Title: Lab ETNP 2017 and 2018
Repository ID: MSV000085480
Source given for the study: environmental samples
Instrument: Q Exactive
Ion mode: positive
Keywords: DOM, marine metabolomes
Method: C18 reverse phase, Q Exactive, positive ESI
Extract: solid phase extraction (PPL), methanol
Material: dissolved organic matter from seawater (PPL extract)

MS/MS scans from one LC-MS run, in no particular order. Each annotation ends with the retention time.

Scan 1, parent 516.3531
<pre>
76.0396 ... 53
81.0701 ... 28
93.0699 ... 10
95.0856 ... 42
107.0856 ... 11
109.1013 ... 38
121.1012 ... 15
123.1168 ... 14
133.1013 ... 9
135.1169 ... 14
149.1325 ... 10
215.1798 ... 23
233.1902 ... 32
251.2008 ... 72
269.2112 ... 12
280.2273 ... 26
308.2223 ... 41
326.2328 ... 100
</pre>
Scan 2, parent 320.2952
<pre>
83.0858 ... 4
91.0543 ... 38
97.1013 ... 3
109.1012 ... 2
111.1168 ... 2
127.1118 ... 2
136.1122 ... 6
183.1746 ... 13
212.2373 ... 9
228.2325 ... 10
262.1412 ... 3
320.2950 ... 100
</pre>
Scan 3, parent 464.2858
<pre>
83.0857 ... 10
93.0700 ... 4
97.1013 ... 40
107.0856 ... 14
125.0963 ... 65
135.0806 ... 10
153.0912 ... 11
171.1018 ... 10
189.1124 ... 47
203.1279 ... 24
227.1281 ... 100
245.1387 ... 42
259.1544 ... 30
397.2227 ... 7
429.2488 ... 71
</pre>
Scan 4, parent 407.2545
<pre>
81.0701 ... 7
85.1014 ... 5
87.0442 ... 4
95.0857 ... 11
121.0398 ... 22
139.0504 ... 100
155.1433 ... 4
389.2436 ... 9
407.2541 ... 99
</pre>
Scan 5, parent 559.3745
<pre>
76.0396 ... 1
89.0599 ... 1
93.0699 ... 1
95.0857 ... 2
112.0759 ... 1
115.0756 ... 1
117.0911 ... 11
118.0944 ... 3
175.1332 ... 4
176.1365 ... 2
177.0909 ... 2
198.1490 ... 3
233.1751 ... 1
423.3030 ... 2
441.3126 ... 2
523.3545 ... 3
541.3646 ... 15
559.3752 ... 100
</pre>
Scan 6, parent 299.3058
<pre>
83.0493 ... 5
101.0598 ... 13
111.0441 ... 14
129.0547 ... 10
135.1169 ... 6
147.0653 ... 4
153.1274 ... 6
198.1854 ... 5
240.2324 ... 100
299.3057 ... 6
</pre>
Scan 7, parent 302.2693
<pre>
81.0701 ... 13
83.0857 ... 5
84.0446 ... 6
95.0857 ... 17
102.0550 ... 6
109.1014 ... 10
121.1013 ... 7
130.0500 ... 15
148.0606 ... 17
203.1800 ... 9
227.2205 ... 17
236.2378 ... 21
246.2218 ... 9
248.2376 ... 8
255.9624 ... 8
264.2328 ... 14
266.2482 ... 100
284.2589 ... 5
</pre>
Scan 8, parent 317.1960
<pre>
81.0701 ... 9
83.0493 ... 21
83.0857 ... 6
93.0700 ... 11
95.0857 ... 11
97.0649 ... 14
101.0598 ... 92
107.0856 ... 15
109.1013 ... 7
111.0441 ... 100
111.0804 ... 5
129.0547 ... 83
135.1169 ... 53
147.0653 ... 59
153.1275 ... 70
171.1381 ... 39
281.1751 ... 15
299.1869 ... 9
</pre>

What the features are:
1 (516.3531): C27H50NO8+; most likely C27H49NO8 as [M+H]+. No structure assigned. Likely class: Carboxylic acids and derivatives. Retention 9.5 min.
Peak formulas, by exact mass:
- 326.2328 C18H32NO4+
- 308.2223 C18H30NO3+
- 280.2273 C17H30NO2+
- 269.2112 C16H29O3+
- 251.2008 C16H27O2+
- 233.1902 C16H25O+
- 215.1798 C16H23+
- 149.1325 C11H17+
- 135.1169 C10H15+
- 133.1013 C10H13+
- 123.1168 C9H15+
- 121.1012 C9H13+
- 109.1013 C8H13+
- 107.0856 C8H11+
- 95.0856 C7H11+
- 93.0699 C7H9+
- 81.0701 C6H9+
- 76.0396 C2H6NO2+
2 (320.2952): The ion is C21H38NO+. Likely class: Benzene and substituted derivatives. Retention 9.0 min.
Peak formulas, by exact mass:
- 320.2950 C21H38NO+ precursor
- 228.2325 C14H30NO+ (loss of C7H8)
- 212.2373 C14H30N+
- 183.1746 C12H23O+
- 136.1122 C9H14N+
- 127.1118 C8H15O+
- 111.1168 C8H15+
- 109.1012 C8H13+
- 97.1013 C7H13+
- 91.0543 C7H7+
- 83.0858 C6H11+
3 (464.2858): C22H42NO9+; most likely C22H38O9 as [M+NH4]+. No structure assigned. Retention 9.7 min.
Peak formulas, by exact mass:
- 429.2488 C22H37O8+ (loss of H2O + NH3)
- 397.2227 C21H33O7+ (loss of CH9NO2)
- 259.1544 C13H23O5+
- 245.1387 C12H21O5+
- 227.1281 C12H19O4+
- 203.1279 C10H19O4+
- 189.1124 C9H17O4+
- 171.1018 C9H15O3+
- 153.0912 C9H13O2+
- 135.0806 C9H11O+
- 125.0963 C8H13O+
- 107.0856 C8H11+
- 97.1013 C7H13+
- 93.0700 C7H9+
- 83.0857 C6H11+
Possible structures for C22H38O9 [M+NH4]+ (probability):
- COC(=O)CCCCCCCC(=O)OCC(O)COC(=O)CCCCCCCC(=O)O (in silico), p=0.05
- COC(=O)CCCCCCCC(=O)OC(CO)COC(=O)CCCCCCCC(=O)O (in silico), p=0.04
- COC(=O)CCCCCCCC(=O)OCC(CO)OC(=O)CCCCCCCC(=O)O (in silico), p=0.04
- not listed, p=0.87
4 (407.2545): C22H35N2O5+ fits the precursor and fragments; [M+H]+ of C22H34N2O5. Structure not assigned. Retention 9.2 min.
Peak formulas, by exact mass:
- 407.2541 C22H35N2O5+ precursor
- 389.2436 C22H33N2O4+ (loss of H2O)
- 155.1433 C10H19O+
- 139.0504 C6H7N2O2+
- 121.0398 C6H5N2O+
- 95.0857 C7H11+
- 87.0442 C4H7O2+
- 85.1014 C6H13+
- 81.0701 C6H9+
5 (559.3745): Level 4: C32H51N2O6+. Retention 8.9 min.
Peak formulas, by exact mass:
- 559.3752 C32H51N2O6+ precursor
- 541.3646 C32H49N2O5+ (loss of H2O)
- 523.3545 C32H47N2O4+ (loss of 2 H2O)
- 441.3126 C27H41N2O3+
- 233.1751 C12H25O4+
- 198.1490 C11H20NO2+
- 177.0909 C11H13O2+
- 175.1332 C9H19O3+
- 117.0911 C6H13O2+
- 115.0756 C6H11O2+
- 112.0759 C6H10NO+
- 95.0857 C7H11+
- 93.0699 C7H9+
- 76.0396 C2H6NO2+
6 (299.3058): C18H39N2O+; most likely C18H39N2O as [M]+. No structure assigned. Retention 9.2 min.
Peak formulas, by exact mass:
- 299.3057 C18H39N2O+ precursor
- 240.2324 C15H30NO+ (loss of C3H9N)
- 198.1854 C12H24NO+
- 153.1274 C10H17O+
- 135.1169 C10H15+
- 83.0493 C5H7O+
Possible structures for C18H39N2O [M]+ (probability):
- 3-(dodecanoylamino)propyl-trimethylazanium, CCCCCCCCCCCC(=O)NCCC[N+](C)(C)C, p=0.43
- not listed, p=0.57
7 (302.2693): C17H36NO3+; most likely C17H35NO3 as [M+H]+. No structure assigned. Retention 9.0 min.
Peak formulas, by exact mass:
- 284.2589 C17H34NO2+ (loss of H2O)
- 266.2482 C17H32NO+ (loss of 2 H2O)
- 248.2376 C17H30N+ (loss of 3 H2O)
- 236.2378 C16H30N+ (loss of CH6O3)
- 203.1800 C15H23+ (loss of C2H13NO3)
- 121.1013 C9H13+
- 109.1014 C8H13+
- 102.0550 C4H8NO2+
- 95.0857 C7H11+
- 84.0446 C4H6NO+
- 83.0857 C6H11+
- 81.0701 C6H9+
8 (317.1960): C16H29O6+; most likely C16H28O6 as [M+H]+. No structure assigned. Retention 9.1 min.
Peak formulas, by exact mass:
- 281.1751 C16H25O4+ (loss of 2 H2O)
- 171.1381 C10H19O2+
- 153.1275 C10H17O+
- 147.0653 C6H11O4+
- 135.1169 C10H15+
- 129.0547 C6H9O3+
- 111.0804 C7H11O+
- 111.0441 C6H7O2+
- 109.1013 C8H13+
- 107.0856 C8H11+
- 101.0598 C5H9O2+
- 97.0649 C6H9O+
- 95.0857 C7H11+
- 93.0700 C7H9+
- 83.0857 C6H11+
- 83.0493 C5H7O+
- 81.0701 C6H9+
